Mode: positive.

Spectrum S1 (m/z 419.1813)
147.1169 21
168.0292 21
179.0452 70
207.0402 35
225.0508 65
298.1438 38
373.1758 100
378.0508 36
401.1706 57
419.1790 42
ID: Ion formula C21H27N2O7+; adduct and structure open. Class: Carboxylic acids and derivatives. Retention 3.4 min.
Assigned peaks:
  147.1169: C11H15+
  168.0292: C7H6NO4+
  179.0452: C8H7N2O3+
  207.0402: C9H7N2O4+
  225.0508: C9H9N2O5+
  298.1438: C18H20NO3+
  373.1758: C20H25N2O5+
  401.1706: C21H25N2O6+
  419.1790: C21H27N2O7+ (precursor)

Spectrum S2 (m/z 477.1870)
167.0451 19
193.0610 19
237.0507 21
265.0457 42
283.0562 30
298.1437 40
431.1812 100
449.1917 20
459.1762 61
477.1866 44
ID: C23H29N2O9+; most likely C23H28N2O9 as [M+H]+. No structure assigned. Retention 3.5 min.
Assigned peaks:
  167.0451: C7H7N2O3+
  193.0610: C9H9N2O3+
  237.0507: C10H9N2O5+
  265.0457: C11H9N2O6+
  283.0562: C11H11N2O7+
  298.1437: C18H20NO3+
  431.1812: C22H27N2O7+
  449.1917: C22H29N2O8+
  459.1762: C23H27N2O8+
  477.1866: C23H29N2O9+ (precursor)

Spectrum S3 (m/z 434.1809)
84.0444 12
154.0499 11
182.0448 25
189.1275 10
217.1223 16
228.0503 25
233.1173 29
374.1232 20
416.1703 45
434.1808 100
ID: Ion formula C22H28NO8+; adduct and structure open. Retention 3.5 min.
Assigned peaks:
  84.0444: C4H6NO+
  154.0499: C7H8NO3+
  182.0448: C8H8NO4+
  189.1275: C13H17O+
  217.1223: C14H17O2+
  228.0503: C9H10NO6+
  233.1173: C14H17O3+
  374.1232: C19H20NO7+
  416.1703: C22H26NO7+
  434.1808: C22H28NO8+ (precursor)

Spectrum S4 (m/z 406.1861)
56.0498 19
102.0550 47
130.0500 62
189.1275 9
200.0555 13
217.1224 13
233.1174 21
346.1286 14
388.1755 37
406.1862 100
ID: C21H28NO7+; most likely C21H27NO7 as [M+H]+. No structure assigned. Retention 3.5 min.
Assigned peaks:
  56.0498: C3H6N+
  102.0550: C4H8NO2+
  130.0500: C5H8NO3+
  189.1275: C13H17O+
  200.0555: C8H10NO5+
  217.1224: C14H17O2+
  233.1174: C14H17O3+
  346.1286: C18H20NO6+
  388.1755: C21H26NO6+
  406.1862: C21H28NO7+ (precursor)

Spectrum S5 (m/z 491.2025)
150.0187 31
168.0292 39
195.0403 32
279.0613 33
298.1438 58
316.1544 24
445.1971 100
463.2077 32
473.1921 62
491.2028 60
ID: C24H31N2O9+; most likely C24H30N2O9 as [M+H]+. No structure assigned. Retention 3.5 min.
Assigned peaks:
  150.0187: C7H4NO3+
  168.0292: C7H6NO4+
  195.0403: C8H7N2O4+
  279.0613: C12H11N2O6+
  298.1438: C18H20NO3+
  316.1544: C18H22NO4+
  445.1971: C23H29N2O7+
  463.2077: C23H31N2O8+
  473.1921: C24H29N2O8+
  491.2028: C24H31N2O9+ (precursor)

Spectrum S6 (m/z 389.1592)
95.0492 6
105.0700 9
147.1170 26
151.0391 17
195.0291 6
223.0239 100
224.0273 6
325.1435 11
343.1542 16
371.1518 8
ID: C21H25O7+; most likely C21H24O7 as [M+H]+. No structure assigned. Retention 3.5 min.
Assigned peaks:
  95.0492: C6H7O+
  105.0700: C8H9+
  147.1170: C11H15+
  151.0391: C8H7O3+
  195.0291: C9H7O5+
  223.0239: C10H7O6+
  325.1435: C20H21O4+
  343.1542: C20H23O5+

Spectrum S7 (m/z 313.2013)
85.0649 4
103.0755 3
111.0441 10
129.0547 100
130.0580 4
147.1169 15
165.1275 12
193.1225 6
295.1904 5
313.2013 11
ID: Tentative composition C17H29O5+. Retention 3.5 min.
Assigned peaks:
  85.0649: C5H9O+
  111.0441: C6H7O2+
  129.0547: C6H9O3+
  147.1169: C11H15+
  165.1275: C11H17O+
  193.1225: C12H17O2+
  295.1904: C17H27O4+
  313.2013: C17H29O5+ (precursor)

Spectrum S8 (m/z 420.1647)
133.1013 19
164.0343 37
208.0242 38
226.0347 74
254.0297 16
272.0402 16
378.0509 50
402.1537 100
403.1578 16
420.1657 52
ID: C21H26NO8+; most likely C21H25NO8 as [M+H]+. No structure assigned. Class: Carboxylic acids and derivatives. Retention 3.6 min.
Assigned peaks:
  133.1013: C10H13+
  164.0343: C8H6NO3+
  208.0242: C9H6NO5+
  226.0347: C9H8NO6+
  254.0297: C10H8NO7+
  272.0402: C10H10NO8+
  402.1537: C21H24NO7+
  420.1657: C21H26NO8+ (precursor)

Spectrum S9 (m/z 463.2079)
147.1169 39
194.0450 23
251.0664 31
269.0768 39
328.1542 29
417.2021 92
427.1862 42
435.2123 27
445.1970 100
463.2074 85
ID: Ion formula C23H31N2O8+; adduct and structure open. Class: Carboxylic acids and derivatives. Possibly an in-source product of S5. Retention 3.6 min.
Assigned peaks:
  147.1169: C11H15+
  194.0450: C9H8NO4+
  251.0664: C11H11N2O5+
  269.0768: C11H13N2O6+
  328.1542: C19H22NO4+
  417.2021: C22H29N2O6+
  427.1862: C23H27N2O6+
  435.2123: C22H31N2O7+
  445.1970: C23H29N2O7+
  463.2074: C23H31N2O8+ (precursor)

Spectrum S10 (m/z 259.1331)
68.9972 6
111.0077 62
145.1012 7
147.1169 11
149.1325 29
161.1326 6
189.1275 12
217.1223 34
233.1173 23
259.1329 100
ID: Ion formula C16H19O3+; adduct and structure open. Retention 3.6 min.
Assigned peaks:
  68.9972: C3HO2+
  111.0077: C5H3O3+
  145.1012: C11H13+
  147.1169: C11H15+
  161.1326: C12H17+
  189.1275: C13H17O+
  217.1223: C14H17O2+
  233.1173: C14H17O3+
  259.1329: C16H19O3+ (precursor)

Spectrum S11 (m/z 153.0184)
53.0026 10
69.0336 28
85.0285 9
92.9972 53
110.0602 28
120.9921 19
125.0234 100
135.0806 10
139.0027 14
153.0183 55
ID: Ion formula C7H5O4+; adduct and structure open. Retention 3.6 min.
Assigned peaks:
  53.0026: C3HO+
  69.0336: C4H5O+
  125.0234: C6H5O3+
  153.0183: C7H5O4+ (precursor)

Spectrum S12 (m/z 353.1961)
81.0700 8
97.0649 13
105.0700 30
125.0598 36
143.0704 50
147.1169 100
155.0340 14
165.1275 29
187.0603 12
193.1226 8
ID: Tentative composition C19H29O6+. Retention 3.7 min.
Assigned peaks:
  81.0700: C6H9+
  97.0649: C6H9O+
  105.0700: C8H9+
  125.0598: C7H9O2+
  143.0704: C7H11O3+
  147.1169: C11H15+
  155.0340: C7H7O4+
  165.1275: C11H17O+
  187.0603: C8H11O5+
  193.1226: C12H17O2+

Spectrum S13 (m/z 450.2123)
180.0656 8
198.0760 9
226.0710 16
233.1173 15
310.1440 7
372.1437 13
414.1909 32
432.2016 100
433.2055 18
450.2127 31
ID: C23H32NO8+; most likely C23H31NO8 as [M+H]+. No structure assigned. Retention 3.7 min.
Assigned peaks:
  180.0656: C9H10NO3+
  198.0760: C9H12NO4+
  226.0710: C10H12NO5+
  233.1173: C14H17O3+
  372.1437: C20H22NO6+
  414.1909: C23H28NO6+
  432.2016: C23H30NO7+
  450.2127: C23H32NO8+ (precursor)

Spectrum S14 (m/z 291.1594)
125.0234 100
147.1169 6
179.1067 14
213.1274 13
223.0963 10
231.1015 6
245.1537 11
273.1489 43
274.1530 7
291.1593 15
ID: Ion formula C17H23O4+; adduct and structure open. Retention 3.7 min.
Assigned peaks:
  125.0234: C6H5O3+
  147.1169: C11H15+
  179.1067: C11H15O2+
  213.1274: C15H17O+
  223.0963: C12H15O4+
  231.1015: C14H15O3+
  245.1537: C16H21O2+
  273.1489: C17H21O3+
  291.1593: C17H23O4+ (precursor)

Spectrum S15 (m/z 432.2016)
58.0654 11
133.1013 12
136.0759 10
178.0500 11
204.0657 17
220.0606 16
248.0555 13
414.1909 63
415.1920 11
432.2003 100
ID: Ion formula C23H30NO7+; adduct and structure open. Retention 3.9 min.
Assigned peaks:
  58.0654: C3H8N+
  133.1013: C10H13+
  136.0759: C8H10NO+
  178.0500: C9H8NO3+
  204.0657: C11H10NO3+
  220.0606: C11H10NO4+
  248.0555: C12H10NO5+
  414.1909: C23H28NO6+
  432.2003: C23H30NO7+ (precursor)

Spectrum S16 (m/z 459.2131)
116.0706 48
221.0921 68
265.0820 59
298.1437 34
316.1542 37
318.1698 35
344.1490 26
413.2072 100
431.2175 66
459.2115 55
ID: Ion formula C24H31N2O7+; adduct and structure open. Class: Carboxylic acids and derivatives. Retention 3.9 min.
Assigned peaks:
  116.0706: C5H10NO2+
  221.0921: C11H13N2O3+
  265.0820: C12H13N2O5+
  298.1437: C18H20NO3+
  316.1542: C18H22NO4+
  318.1698: C18H24NO4+
  344.1490: C19H22NO5+
  413.2072: C23H29N2O5+
  431.2175: C23H31N2O6+
  459.2115: C24H31N2O7+ (precursor)

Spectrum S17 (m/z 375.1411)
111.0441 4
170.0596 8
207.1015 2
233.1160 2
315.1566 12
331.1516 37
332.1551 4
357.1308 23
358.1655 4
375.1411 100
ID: C18H24NaO7+; most likely C18H24O7 as [M+Na]+. No structure assigned. Retention 4.0 min.
Assigned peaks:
  111.0441: C6H7O2+
  207.1015: C12H15O3+
  331.1516: C17H24NaO5+
  357.1308: C18H22NaO6+
  375.1411: C18H24NaO7+ (precursor)

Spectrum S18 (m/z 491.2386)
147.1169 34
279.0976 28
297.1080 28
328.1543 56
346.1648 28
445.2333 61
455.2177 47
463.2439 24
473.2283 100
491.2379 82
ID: C25H35N2O8+; most likely C25H34N2O8 as [M+H]+. No structure assigned. Class: Carboxylic acids and derivatives. Retention 4.0 min.
Assigned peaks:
  147.1169: C11H15+
  279.0976: C13H15N2O5+
  297.1080: C13H17N2O6+
  328.1543: C19H22NO4+
  346.1648: C19H24NO5+
  445.2333: C24H33N2O6+
  455.2177: C25H31N2O6+
  463.2439: C24H35N2O7+
  473.2283: C25H33N2O7+
  491.2379: C25H35N2O8+ (precursor)

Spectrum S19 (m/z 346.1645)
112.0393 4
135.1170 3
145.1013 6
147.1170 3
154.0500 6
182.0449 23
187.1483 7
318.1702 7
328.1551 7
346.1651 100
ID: Ion formula C19H24NO5+; adduct and structure open. Retention 4.1 min.
Assigned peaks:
  112.0393: C5H6NO2+
  135.1170: C10H15+
  145.1013: C11H13+
  147.1170: C11H15+
  154.0500: C7H8NO3+
  182.0449: C8H8NO4+
  187.1483: C14H19+
  318.1702: C18H24NO4+
  328.1551: C19H22NO4+
  346.1651: C19H24NO5+ (precursor)

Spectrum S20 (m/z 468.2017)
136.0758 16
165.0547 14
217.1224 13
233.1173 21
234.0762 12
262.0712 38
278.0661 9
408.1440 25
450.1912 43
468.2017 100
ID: Ion formula C26H30NO7+; adduct and structure open. Retention 4.1 min.
Assigned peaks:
  136.0758: C8H10NO+
  165.0547: C9H9O3+
  217.1224: C14H17O2+
  233.1173: C14H17O3+
  234.0762: C12H12NO4+
  262.0712: C13H12NO5+
  278.0661: C13H12NO6+
  408.1440: C23H22NO6+
  450.1912: C26H28NO6+
  468.2017: C26H30NO7+ (precursor)

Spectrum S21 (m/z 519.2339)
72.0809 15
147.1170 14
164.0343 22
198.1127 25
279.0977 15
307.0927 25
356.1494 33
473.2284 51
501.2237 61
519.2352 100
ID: C26H35N2O9+; most likely C26H34N2O9 as [M+H]+. No structure assigned. Retention 4.1 min.
Assigned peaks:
  72.0809: C4H10N+
  147.1170: C11H15+
  164.0343: C8H6NO3+
  198.1127: C10H16NO3+
  279.0977: C13H15N2O5+
  307.0927: C14H15N2O6+
  356.1494: C20H22NO5+
  473.2284: C25H33N2O7+
  501.2237: C26H33N2O8+
  519.2352: C26H35N2O9+ (precursor)

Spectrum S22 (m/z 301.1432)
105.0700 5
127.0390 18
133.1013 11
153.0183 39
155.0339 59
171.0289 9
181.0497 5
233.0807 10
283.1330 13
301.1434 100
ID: Ion formula C18H21O4+; adduct and structure open. Retention 4.1 min.
Assigned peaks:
  105.0700: C8H9+
  127.0390: C6H7O3+
  133.1013: C10H13+
  153.0183: C7H5O4+
  155.0339: C7H7O4+
  181.0497: C9H9O4+
  233.0807: C13H13O4+
  283.1330: C18H19O3+
  301.1434: C18H21O4+ (precursor)

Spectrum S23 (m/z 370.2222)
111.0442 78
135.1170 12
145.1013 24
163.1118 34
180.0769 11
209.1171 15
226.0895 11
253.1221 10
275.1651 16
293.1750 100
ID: C19H32NO6+; most likely C19H28O6 as [M+NH4]+. No structure assigned. Retention 4.2 min.
Assigned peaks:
  111.0442: C6H7O2+
  135.1170: C10H15+
  145.1013: C11H13+
  163.1118: C11H15O+
  209.1171: C12H17O3+
  253.1221: C17H17O2+
  275.1651: C17H23O3+
  293.1750: C17H25O4+

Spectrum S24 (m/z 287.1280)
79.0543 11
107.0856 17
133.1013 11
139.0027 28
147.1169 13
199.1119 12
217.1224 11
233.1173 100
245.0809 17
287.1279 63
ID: Ion formula C17H19O4+; adduct and structure open. Retention 4.2 min.
Assigned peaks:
  79.0543: C6H7+
  107.0856: C8H11+
  133.1013: C10H13+
  147.1169: C11H15+
  199.1119: C14H15O+
  217.1224: C14H17O2+
  233.1173: C14H17O3+
  245.0809: C14H13O4+
  287.1279: C17H19O4+ (precursor)

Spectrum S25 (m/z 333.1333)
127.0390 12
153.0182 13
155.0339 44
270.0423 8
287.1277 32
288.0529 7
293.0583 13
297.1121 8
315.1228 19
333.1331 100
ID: C18H21O6+; most likely C18H20O6 as [M+H]+. No structure assigned. Retention 4.4 min.
Assigned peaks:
  127.0390: C6H7O3+
  153.0182: C7H5O4+
  155.0339: C7H7O4+
  287.1277: C17H19O4+
  297.1121: C18H17O4+
  315.1228: C18H19O5+
  333.1331: C18H21O6+ (precursor)

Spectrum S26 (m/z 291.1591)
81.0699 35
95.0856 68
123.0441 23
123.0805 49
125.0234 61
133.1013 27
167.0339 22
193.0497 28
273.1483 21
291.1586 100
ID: Ion formula C17H23O4+; adduct and structure open. Retention 4.4 min.
Assigned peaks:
  81.0699: C6H9+
  95.0856: C7H11+
  123.0441: C7H7O2+
  123.0805: C8H11O+
  125.0234: C6H5O3+
  133.1013: C10H13+
  167.0339: C8H7O4+
  193.0497: C10H9O4+
  273.1483: C17H21O3+
  291.1586: C17H23O4+ (precursor)

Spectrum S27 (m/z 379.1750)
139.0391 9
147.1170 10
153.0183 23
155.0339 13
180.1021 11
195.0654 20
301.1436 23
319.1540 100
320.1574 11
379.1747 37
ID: C20H27O7+; most likely C20H26O7 as [M+H]+. No structure assigned. Retention 4.4 min.
Assigned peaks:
  139.0391: C7H7O3+
  147.1170: C11H15+
  153.0183: C7H5O4+
  155.0339: C7H7O4+
  195.0654: C10H11O4+
  301.1436: C18H21O4+
  319.1540: C18H23O5+
  379.1747: C20H27O7+ (precursor)

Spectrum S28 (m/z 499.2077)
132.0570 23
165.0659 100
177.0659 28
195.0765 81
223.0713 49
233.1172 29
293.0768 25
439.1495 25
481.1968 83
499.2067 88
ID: Ion formula C26H31N2O8+; adduct and structure open. Retention 4.4 min.
Assigned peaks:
  132.0570: C9H8O+•
  165.0659: C8H9N2O2+
  177.0659: C9H9N2O2+
  195.0765: C9H11N2O3+
  223.0713: C10H11N2O4+
  233.1172: C14H17O3+
  293.0768: C13H13N2O6+
  439.1495: C23H23N2O7+
  481.1968: C26H29N2O7+
  499.2067: C26H31N2O8+ (precursor)

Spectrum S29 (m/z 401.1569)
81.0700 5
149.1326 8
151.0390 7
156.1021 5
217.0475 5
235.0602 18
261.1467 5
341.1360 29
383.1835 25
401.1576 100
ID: C20H26NaO7+; most likely C20H26O7 as [M+Na]+. No structure assigned. Retention 4.4 min.
Assigned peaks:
  81.0700: C6H9+
  149.1326: C11H17+
  151.0390: C8H7O3+
  217.0475: C10H10NaO4+
  235.0602: C12H11O5+
  261.1467: C14H22NaO3+
  341.1360: C18H22NaO5+
  401.1576: C20H26NaO7+ (precursor)

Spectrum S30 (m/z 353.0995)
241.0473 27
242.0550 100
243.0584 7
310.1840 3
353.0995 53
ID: C18H18NaO6+; most likely C18H18O6 as [M+Na]+. No structure assigned. Retention 4.4 min.
Assigned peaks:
  241.0473: C12H10NaO4+
  242.0550: C12H11NaO4+•
  353.0995: C18H18NaO6+ (precursor)

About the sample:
Organism: Alternaria
Mass spectrometer: Q Exactive
Run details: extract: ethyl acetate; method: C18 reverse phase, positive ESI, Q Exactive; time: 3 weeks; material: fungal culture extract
Title: Chemical and Genetic Fungal Diversity
Tags: LCMS, ALTERNARIA
